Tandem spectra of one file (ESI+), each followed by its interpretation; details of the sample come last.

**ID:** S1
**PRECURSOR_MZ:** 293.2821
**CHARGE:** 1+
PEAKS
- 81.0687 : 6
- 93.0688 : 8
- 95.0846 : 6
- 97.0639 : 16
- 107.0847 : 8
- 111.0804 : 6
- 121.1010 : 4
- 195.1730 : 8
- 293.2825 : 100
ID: The ion is C20H37O+. (p = 1.00). RT 1102 s.
Peak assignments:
m/z 293.2825 precursor
m/z 195.1730 C13H23O+ (loss of C7H14)
m/z 121.1010 C9H13+
m/z 111.0804 C7H11O+
m/z 107.0847 C8H11+
m/z 97.0639 C6H9O+
m/z 95.0846 C7H11+
m/z 93.0688 C7H9+
m/z 81.0687 C6H9+

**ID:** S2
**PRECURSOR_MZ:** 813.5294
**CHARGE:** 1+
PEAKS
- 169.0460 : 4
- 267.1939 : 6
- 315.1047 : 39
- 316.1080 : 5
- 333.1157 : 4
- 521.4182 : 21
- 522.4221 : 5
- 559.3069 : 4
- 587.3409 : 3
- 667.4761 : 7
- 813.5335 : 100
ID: C42H78NaO13+; most likely C42H78O13 as [M+Na]+. No structure assigned. (p = 0.95). RT 1107 s.
Candidates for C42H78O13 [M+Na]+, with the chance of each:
CCCCCCCCCCCCCC(CC(=O)O)OC(=O)CC(CCCCCCCCCCC)OC1OC(C)C(O)C(O)C1OC1OC(C)C(O)C(O)C1O (in silico) (8%)
CCCCCCCCCCCCCC(CC(=O)OC(CCCCCCCCCCC)CC(=O)O)OC1OC(C)C(O)C(O)C1OC1OC(C)C(O)C(O)C1O (in silico) (5%)
not listed (87%)
Peak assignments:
m/z 813.5335 precursor
m/z 667.4761 C38H67O9+
m/z 587.3409 C30H51O11+
m/z 521.4182 C32H57O5+
m/z 333.1157 C14H21O9+
m/z 267.1939 C16H27O3+
m/z 169.0460 C6H10NaO4+

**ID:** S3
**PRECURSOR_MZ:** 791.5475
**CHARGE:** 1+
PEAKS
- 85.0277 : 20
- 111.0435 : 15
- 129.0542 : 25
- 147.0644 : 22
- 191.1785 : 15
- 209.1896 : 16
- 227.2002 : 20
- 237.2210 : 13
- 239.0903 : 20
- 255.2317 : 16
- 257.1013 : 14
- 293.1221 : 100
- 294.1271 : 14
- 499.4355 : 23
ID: C42H79O13+; most likely C42H78O13 as [M+H]+. No structure assigned. (p = 0.97). RT 1107 s.
Candidates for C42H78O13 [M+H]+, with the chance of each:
CCCCCCCCCCCCCC(CC(=O)O)OC(=O)CC(CCCCCCCCCCC)OC1OC(C)C(O)C(O)C1OC1OC(C)C(O)C(O)C1O (in silico) (9%)
CCCCCCCCCCCCCC(CC(=O)OC(CCCCCCCCCCC)CC(=O)O)OC1OC(C)C(O)C(O)C1OC1OC(C)C(O)C(O)C1O (in silico) (3%)
not listed (88%)
Peak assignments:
m/z 293.1221 C12H21O8+
m/z 257.1013 C12H17O6+
m/z 239.0903 C12H15O5+
m/z 237.2210 C16H29O+
m/z 227.2002 C14H27O2+
m/z 209.1896 C14H25O+
m/z 191.1785 C14H23+
m/z 147.0644 C6H11O4+
m/z 129.0542 C6H9O3+
m/z 111.0435 C6H7O2+
m/z 85.0277 C4H5O2+

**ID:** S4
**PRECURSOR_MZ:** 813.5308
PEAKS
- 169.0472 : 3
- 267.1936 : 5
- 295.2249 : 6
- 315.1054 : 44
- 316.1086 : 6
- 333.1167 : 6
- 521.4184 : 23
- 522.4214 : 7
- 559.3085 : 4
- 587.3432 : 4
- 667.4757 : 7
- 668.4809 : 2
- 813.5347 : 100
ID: Unassigned. RT 1108 s.

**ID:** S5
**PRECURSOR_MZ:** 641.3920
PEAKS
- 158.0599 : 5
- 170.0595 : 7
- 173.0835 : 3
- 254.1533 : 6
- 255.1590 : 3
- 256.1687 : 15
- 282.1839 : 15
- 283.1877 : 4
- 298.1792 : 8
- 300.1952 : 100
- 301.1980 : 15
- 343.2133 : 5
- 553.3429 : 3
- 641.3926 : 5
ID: Not annotated. RT 1115 s.

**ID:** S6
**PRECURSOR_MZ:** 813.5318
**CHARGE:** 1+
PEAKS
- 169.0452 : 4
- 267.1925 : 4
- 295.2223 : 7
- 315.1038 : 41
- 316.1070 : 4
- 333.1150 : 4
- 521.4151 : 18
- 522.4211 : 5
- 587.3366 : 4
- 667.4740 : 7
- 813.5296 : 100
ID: C42H78NaO13+; most likely C42H78O13 as [M+Na]+. No structure assigned. (p = 0.95). RT 1122 s.
Candidates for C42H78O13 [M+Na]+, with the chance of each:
CCCCCCCCCCCCCC(CC(=O)O)OC(=O)CC(CCCCCCCCCCC)OC1OC(C)C(O)C(O)C1OC1OC(C)C(O)C(O)C1O (in silico) (8%)
CCCCCCCCCCCCCC(CC(=O)OC(CCCCCCCCCCC)CC(=O)O)OC1OC(C)C(O)C(O)C1OC1OC(C)C(O)C(O)C1O (in silico) (5%)
not listed (87%)
Peak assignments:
m/z 813.5296 precursor
m/z 587.3366 C28H52NaO11+
m/z 315.1038 C12H20NaO8+
m/z 295.2223 C16H32NaO3+
m/z 267.1925 C14H28NaO3+
m/z 169.0452 C6H10NaO4+

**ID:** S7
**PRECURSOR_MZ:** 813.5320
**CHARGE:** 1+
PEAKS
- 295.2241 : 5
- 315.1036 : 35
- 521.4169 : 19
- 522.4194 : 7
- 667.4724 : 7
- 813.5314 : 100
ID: C42H78NaO13+; most likely C42H78O13 as [M+Na]+. No structure assigned. (p = 0.92). RT 1124 s.
Candidates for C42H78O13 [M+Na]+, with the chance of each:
CCCCCCCCCCCCCC(CC(=O)O)OC(=O)CC(CCCCCCCCCCC)OC1OC(C)C(O)C(O)C1OC1OC(C)C(O)C(O)C1O (in silico) (8%)
CCCCCCCCCCCCCC(CC(=O)OC(CCCCCCCCCCC)CC(=O)O)OC1OC(C)C(O)C(O)C1OC1OC(C)C(O)C(O)C1O (in silico) (5%)
not listed (87%)
Peak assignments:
m/z 813.5314 precursor
m/z 667.4724 C36H68NaO9+
m/z 315.1036 C12H20NaO8+

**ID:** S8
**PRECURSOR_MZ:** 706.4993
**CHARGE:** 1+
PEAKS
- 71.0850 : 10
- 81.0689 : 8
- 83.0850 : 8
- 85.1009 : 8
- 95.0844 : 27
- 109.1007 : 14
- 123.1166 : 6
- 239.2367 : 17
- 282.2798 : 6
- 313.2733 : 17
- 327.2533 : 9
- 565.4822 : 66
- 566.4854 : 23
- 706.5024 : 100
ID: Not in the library, but it fragments like PE 32:0 offset by +13.9793 = +O -H2. Likely C37H72NO9P, observed as [M+H]+. The formula is firmer than the structure. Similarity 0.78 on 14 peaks. RT 1142 s.
Peak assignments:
m/z 706.5024 precursor
m/z 327.2533 C22H33NO+•
m/z 313.2733 C19H37O3+
m/z 239.2367 C16H31O+
m/z 123.1166 C9H15+
m/z 109.1007 C8H13+
m/z 95.0844 C7H11+
m/z 85.1009 C6H13+
m/z 83.0850 C6H11+
m/z 81.0689 C6H9+
m/z 71.0850 C5H11+

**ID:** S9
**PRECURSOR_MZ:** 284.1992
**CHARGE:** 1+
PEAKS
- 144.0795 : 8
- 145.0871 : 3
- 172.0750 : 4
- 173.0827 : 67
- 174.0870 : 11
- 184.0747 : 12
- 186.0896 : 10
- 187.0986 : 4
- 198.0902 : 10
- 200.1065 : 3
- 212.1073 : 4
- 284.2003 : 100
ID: The ion is C19H26NO+. Likely class: Quinolines and derivatives. (p = 1.00). RT 1157 s.
Peak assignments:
m/z 284.2003 precursor
m/z 200.1065 C13H14NO+ (loss of C6H12)
m/z 198.0902 C13H12NO+ (loss of C6H14)
m/z 186.0896 C12H12NO+ (loss of C7H14)
m/z 184.0747 C12H10NO+
m/z 173.0827 C11H11NO+•
m/z 172.0750 C11H10NO+
m/z 144.0795 C10H10N+

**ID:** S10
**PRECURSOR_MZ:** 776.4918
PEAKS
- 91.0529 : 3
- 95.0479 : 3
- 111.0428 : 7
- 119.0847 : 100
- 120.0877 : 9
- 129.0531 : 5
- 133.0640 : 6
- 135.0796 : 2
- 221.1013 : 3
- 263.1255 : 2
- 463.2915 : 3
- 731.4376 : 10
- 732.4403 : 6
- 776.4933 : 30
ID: Not annotated. RT 1158 s.

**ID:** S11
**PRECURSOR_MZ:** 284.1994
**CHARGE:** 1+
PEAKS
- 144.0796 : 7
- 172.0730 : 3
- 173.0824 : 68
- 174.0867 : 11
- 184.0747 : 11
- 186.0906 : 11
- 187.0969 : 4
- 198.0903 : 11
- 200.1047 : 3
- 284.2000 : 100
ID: The ion is C19H26NO+. (p = 1.00). RT 1159 s.
Peak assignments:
m/z 284.2000 precursor
m/z 198.0903 C13H12NO+ (loss of C6H14)
m/z 186.0906 C12H12NO+ (loss of C7H14)
m/z 184.0747 C12H10NO+
m/z 173.0824 C11H11NO+•
m/z 144.0796 C10H10N+

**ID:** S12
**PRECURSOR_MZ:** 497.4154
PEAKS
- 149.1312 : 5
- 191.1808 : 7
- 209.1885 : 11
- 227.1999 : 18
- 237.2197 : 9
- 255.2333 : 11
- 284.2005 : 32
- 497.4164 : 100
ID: Unknown. RT 1159 s.

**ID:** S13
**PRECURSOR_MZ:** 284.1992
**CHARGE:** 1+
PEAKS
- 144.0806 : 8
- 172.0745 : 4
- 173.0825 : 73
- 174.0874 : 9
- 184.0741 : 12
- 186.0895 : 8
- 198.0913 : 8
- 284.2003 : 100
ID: The ion is C19H26NO+. (p = 1.00). RT 1160 s.
Peak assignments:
m/z 284.2003 precursor
m/z 186.0895 C12H12NO+ (loss of C7H14)
m/z 184.0741 C12H10NO+
m/z 173.0825 C11H11NO+•
m/z 172.0745 C11H10NO+
m/z 144.0806 C10H10N+

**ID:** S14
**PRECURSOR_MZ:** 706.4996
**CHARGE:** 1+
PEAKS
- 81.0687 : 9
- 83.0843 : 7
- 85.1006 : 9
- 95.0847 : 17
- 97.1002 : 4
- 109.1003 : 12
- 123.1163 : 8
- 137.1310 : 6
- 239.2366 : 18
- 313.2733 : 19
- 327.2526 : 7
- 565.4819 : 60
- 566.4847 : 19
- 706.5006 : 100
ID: The ion is C37H73NO9P+. (p = 0.94). RT 1172 s.
Peak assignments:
m/z 706.5006 precursor
m/z 565.4819 C35H65O5+
m/z 327.2526 C19H35O4+
m/z 313.2733 C19H37O3+
m/z 239.2366 C16H31O+
m/z 137.1310 C10H17+
m/z 123.1163 C9H15+
m/z 109.1003 C8H13+
m/z 97.1002 C7H13+
m/z 95.0847 C7H11+
m/z 85.1006 C6H13+
m/z 83.0843 C6H11+
m/z 81.0687 C6H9+

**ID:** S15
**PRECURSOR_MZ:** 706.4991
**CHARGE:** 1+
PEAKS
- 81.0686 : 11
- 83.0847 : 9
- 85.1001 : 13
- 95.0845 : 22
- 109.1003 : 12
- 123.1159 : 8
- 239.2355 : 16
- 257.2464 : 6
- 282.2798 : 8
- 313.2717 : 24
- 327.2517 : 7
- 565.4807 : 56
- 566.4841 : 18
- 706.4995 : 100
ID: The ion is C37H73NO9P+. (p = 0.94). RT 1174 s.
Peak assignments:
m/z 706.4995 precursor
m/z 565.4807 C35H65O5+
m/z 327.2517 C19H35O4+
m/z 313.2717 C19H37O3+
m/z 257.2464 C16H33O2+
m/z 239.2355 C16H31O+
m/z 123.1159 C9H15+
m/z 109.1003 C8H13+
m/z 95.0845 C7H11+
m/z 85.1001 C6H13+
m/z 83.0847 C6H11+
m/z 81.0686 C6H9+

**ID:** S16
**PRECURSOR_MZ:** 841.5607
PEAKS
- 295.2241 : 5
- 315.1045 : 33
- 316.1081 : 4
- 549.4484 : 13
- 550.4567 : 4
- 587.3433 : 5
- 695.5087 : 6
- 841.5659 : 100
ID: No annotation. RT 1178 s.

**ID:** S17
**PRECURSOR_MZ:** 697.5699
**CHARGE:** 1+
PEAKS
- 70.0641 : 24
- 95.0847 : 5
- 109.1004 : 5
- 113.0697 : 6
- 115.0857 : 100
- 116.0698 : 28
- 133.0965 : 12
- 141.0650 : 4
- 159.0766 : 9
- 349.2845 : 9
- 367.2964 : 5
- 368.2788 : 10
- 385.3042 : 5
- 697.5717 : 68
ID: C40H77N2O7+; most likely C40H76N2O7 as [M+H]+. No structure assigned. (p = 0.97). RT 1305 s.
Peak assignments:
m/z 697.5717 precursor
m/z 385.3042 C21H41N2O4+
m/z 368.2788 C21H38NO4+
m/z 367.2964 C26H39O+
m/z 349.2845 C21H37N2O2+
m/z 141.0650 C6H9N2O2+
m/z 133.0965 C5H13N2O2+
m/z 116.0698 C5H10NO2+
m/z 115.0857 C5H11N2O+
m/z 113.0697 C5H9N2O+
m/z 109.1004 C8H13+
m/z 95.0847 C7H11+
m/z 70.0641 C4H8N+

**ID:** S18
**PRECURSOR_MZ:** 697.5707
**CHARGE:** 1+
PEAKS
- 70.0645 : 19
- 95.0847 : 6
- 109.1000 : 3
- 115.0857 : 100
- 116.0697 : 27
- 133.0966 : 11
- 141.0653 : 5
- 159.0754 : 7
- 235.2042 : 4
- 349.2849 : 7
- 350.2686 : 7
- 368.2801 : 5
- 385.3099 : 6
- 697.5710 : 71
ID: C40H77N2O7+; most likely C40H76N2O7 as [M+H]+. No structure assigned. (p = 0.97). RT 1307 s.
Peak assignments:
m/z 697.5710 precursor
m/z 350.2686 C21H36NO3+
m/z 159.0754 C6H11N2O3+
m/z 141.0653 C6H9N2O2+
m/z 133.0966 C5H13N2O2+
m/z 116.0697 C5H10NO2+
m/z 115.0857 C5H11N2O+
m/z 95.0847 C7H11+
m/z 70.0645 C4H8N+

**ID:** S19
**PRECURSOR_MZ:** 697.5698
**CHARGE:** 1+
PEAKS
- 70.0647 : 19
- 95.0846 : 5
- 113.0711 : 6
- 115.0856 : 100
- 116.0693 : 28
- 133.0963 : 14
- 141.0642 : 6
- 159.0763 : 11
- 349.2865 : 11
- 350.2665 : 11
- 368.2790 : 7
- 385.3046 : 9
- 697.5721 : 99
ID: C40H77N2O7+; most likely C40H76N2O7 as [M+H]+. No structure assigned. Likely class: Carboxylic acids and derivatives. (p = 0.97). RT 1308 s.
Peak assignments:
m/z 697.5721 precursor
m/z 385.3046 C21H41N2O4+
m/z 368.2790 C21H38NO4+
m/z 350.2665 C21H36NO3+
m/z 349.2865 C26H37+
m/z 159.0763 C6H11N2O3+
m/z 141.0642 C6H9N2O2+
m/z 133.0963 C5H13N2O2+
m/z 116.0693 C5H10NO2+
m/z 115.0856 C5H11N2O+
m/z 113.0711 C5H9N2O+
m/z 95.0846 C7H11+
m/z 70.0647 C4H8N+

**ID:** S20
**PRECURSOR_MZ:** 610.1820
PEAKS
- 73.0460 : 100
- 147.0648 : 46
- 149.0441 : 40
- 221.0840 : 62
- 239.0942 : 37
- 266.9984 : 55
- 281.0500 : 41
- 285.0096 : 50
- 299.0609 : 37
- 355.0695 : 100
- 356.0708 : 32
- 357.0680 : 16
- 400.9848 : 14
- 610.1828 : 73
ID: Not annotated. RT 1317 s.

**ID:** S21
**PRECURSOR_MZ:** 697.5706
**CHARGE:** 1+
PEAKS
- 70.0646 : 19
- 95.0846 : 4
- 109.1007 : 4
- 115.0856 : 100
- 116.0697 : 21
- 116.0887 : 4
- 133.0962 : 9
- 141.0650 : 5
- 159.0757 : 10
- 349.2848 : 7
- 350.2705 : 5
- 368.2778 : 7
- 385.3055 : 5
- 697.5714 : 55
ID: C40H77N2O7+; most likely C40H76N2O7 as [M+H]+. No structure assigned. Likely class: Carboxylic acids and derivatives. (p = 0.97). RT 1322 s.
Peak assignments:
m/z 697.5714 precursor
m/z 385.3055 C21H41N2O4+
m/z 368.2778 C21H38NO4+
m/z 159.0757 C6H11N2O3+
m/z 141.0650 C6H9N2O2+
m/z 133.0962 C5H13N2O2+
m/z 116.0697 C5H10NO2+
m/z 115.0856 C5H11N2O+
m/z 95.0846 C7H11+
m/z 70.0646 C4H8N+

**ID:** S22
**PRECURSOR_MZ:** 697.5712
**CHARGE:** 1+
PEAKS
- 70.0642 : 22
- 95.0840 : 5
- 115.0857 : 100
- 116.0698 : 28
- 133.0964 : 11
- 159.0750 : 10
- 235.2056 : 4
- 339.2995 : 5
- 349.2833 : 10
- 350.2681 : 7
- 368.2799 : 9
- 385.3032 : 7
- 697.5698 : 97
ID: C40H77N2O7+; most likely C40H76N2O7 as [M+H]+. No structure assigned. Likely class: Carboxylic acids and derivatives. (p = 0.97). RT 1323 s.
Peak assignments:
m/z 697.5698 precursor
m/z 385.3032 C21H41N2O4+
m/z 350.2681 C21H36NO3+
m/z 349.2833 C21H37N2O2+
m/z 339.2995 C20H39N2O2+
m/z 159.0750 C6H11N2O3+
m/z 133.0964 C5H13N2O2+
m/z 116.0698 C5H10NO2+
m/z 115.0857 C5H11N2O+
m/z 95.0840 C7H11+
m/z 70.0642 C4H8N+

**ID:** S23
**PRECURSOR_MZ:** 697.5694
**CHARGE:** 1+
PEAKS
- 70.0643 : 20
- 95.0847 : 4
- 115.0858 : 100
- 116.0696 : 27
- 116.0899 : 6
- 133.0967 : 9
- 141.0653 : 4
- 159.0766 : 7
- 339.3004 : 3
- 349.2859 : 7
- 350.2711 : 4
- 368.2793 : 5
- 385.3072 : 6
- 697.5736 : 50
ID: C40H77N2O7+; most likely C40H76N2O7 as [M+H]+. No structure assigned. (p = 0.97). RT 1336 s.
Peak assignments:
m/z 697.5736 precursor
m/z 349.2859 C26H37+
m/z 141.0653 C6H9N2O2+
m/z 133.0967 C5H13N2O2+
m/z 116.0696 C5H10NO2+
m/z 115.0858 C5H11N2O+
m/z 95.0847 C7H11+
m/z 70.0643 C4H8N+

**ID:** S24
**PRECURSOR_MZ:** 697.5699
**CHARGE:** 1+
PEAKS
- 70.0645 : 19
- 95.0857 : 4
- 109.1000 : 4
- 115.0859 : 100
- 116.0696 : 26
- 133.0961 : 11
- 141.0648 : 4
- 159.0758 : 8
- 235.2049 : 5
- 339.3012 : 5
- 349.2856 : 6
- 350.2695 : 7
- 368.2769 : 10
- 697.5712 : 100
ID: The ion is C40H77N2O7+. Likely class: Carboxylic acids and derivatives. (p = 0.97). RT 1337 s.
Peak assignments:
m/z 697.5712 precursor
m/z 368.2769 C21H38NO4+
m/z 349.2856 C26H37+
m/z 339.3012 C25H39+
m/z 235.2049 C16H27O+
m/z 159.0758 C6H11N2O3+
m/z 133.0961 C5H13N2O2+
m/z 116.0696 C5H10NO2+
m/z 115.0859 C5H11N2O+
m/z 109.1000 C8H13+
m/z 70.0645 C4H8N+

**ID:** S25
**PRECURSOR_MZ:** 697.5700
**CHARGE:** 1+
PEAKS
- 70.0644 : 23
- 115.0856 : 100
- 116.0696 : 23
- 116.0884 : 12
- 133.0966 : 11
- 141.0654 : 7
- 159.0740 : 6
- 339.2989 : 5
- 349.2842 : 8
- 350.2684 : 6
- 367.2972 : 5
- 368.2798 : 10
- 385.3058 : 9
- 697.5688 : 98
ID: C40H77N2O7+; most likely C40H76N2O7 as [M+H]+. No structure assigned. (p = 0.97). RT 1339 s.
Peak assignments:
m/z 697.5688 precursor
m/z 367.2972 C26H39O+
m/z 350.2684 C21H36NO3+
m/z 349.2842 C21H37N2O2+
m/z 339.2989 C20H39N2O2+
m/z 141.0654 C6H9N2O2+
m/z 133.0966 C5H13N2O2+
m/z 116.0696 C5H10NO2+
m/z 115.0856 C5H11N2O+
m/z 70.0644 C4H8N+

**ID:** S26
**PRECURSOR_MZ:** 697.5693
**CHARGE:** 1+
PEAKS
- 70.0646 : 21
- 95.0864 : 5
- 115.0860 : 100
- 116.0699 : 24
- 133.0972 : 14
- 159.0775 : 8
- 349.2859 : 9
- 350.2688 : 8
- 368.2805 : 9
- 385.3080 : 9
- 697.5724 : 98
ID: C40H77N2O7+; most likely C40H76N2O7 as [M+H]+. No structure assigned. Likely class: Carboxylic acids and derivatives. (p = 0.97). RT 1351 s.
Peak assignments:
m/z 697.5724 precursor
m/z 349.2859 C26H37+
m/z 133.0972 C5H13N2O2+
m/z 116.0699 C5H10NO2+
m/z 115.0860 C5H11N2O+
m/z 70.0646 C4H8N+

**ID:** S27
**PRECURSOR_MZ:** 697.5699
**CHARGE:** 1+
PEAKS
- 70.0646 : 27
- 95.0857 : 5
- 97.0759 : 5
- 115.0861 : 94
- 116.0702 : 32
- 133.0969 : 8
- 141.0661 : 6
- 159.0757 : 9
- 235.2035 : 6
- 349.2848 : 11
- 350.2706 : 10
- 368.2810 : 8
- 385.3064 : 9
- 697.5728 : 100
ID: C40H77N2O7+; most likely C40H76N2O7 as [M+H]+. No structure assigned. (p = 0.97). RT 1353 s.
Peak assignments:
m/z 697.5728 precursor
m/z 350.2706 C24H34N2+•
m/z 235.2035 C16H27O+
m/z 159.0757 C6H11N2O3+
m/z 133.0969 C5H13N2O2+
m/z 116.0702 C5H10NO2+
m/z 115.0861 C5H11N2O+
m/z 97.0759 C5H9N2+
m/z 95.0857 C7H11+
m/z 70.0646 C4H8N+

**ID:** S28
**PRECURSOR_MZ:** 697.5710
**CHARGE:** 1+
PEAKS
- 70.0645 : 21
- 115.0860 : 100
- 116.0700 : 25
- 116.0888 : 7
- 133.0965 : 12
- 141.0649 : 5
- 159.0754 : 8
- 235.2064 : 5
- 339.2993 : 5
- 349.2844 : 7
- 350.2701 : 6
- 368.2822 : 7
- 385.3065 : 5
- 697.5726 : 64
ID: C40H77N2O7+; most likely C40H76N2O7 as [M+H]+. No structure assigned. (p = 0.97). RT 1368 s.
Peak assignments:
m/z 697.5726 precursor
m/z 349.2844 C21H37N2O2+
m/z 339.2993 C20H39N2O2+
m/z 159.0754 C6H11N2O3+
m/z 141.0649 C6H9N2O2+
m/z 133.0965 C5H13N2O2+
m/z 116.0700 C5H10NO2+
m/z 115.0860 C5H11N2O+
m/z 70.0645 C4H8N+

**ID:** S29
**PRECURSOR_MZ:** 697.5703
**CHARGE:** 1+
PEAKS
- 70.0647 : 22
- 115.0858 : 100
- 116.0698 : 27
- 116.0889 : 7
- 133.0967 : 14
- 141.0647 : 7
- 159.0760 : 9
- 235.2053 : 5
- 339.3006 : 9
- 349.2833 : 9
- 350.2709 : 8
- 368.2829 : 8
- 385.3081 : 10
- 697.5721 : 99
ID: C40H77N2O7+; most likely C40H76N2O7 as [M+H]+. No structure assigned. (p = 0.97). RT 1369 s.
Peak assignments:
m/z 697.5721 precursor
m/z 349.2833 C21H37N2O2+
m/z 235.2053 C16H27O+
m/z 159.0760 C6H11N2O3+
m/z 141.0647 C6H9N2O2+
m/z 133.0967 C5H13N2O2+
m/z 116.0698 C5H10NO2+
m/z 115.0858 C5H11N2O+
m/z 70.0647 C4H8N+

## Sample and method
Organism or sample type: Burkholderia
Instrument: impact
Strain: Burkholderia thailandensis E264
Medium: LB
Extract: ethyl acetate
Time: 48 h
Title: Burkholderia trimethoprim LB
